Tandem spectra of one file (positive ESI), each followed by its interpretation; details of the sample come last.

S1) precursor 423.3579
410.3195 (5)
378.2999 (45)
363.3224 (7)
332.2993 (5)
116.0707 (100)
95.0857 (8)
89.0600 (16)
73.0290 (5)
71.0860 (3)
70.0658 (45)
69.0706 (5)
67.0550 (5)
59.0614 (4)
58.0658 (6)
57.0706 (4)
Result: C25H47N2O3+; most likely C25H43NO3 as [M+NH4]+. No structure assigned. Estimated probability 0.87. RT = 278 s

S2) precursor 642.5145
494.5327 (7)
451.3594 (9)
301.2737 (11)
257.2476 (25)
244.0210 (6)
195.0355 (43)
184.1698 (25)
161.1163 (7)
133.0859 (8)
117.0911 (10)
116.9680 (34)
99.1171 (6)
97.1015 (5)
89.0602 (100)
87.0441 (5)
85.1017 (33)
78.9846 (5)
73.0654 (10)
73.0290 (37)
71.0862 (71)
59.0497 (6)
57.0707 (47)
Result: Ion formula C33H72NO10+; adduct and structure open. Class: Organooxygen compounds. Estimated probability 0.99. RT = 276 s

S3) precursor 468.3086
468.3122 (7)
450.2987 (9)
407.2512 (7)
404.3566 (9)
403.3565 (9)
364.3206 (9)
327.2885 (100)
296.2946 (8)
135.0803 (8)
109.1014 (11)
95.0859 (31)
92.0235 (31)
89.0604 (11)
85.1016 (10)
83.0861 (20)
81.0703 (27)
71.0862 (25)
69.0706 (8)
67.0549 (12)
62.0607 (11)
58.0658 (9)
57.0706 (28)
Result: [M+H]+ of LPE 17:0, C22H46NO7P (rule-based lipid annotation). RT = 278 s

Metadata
Organism: Homo sapiens
Acquired on: Q-Exactive MS
Study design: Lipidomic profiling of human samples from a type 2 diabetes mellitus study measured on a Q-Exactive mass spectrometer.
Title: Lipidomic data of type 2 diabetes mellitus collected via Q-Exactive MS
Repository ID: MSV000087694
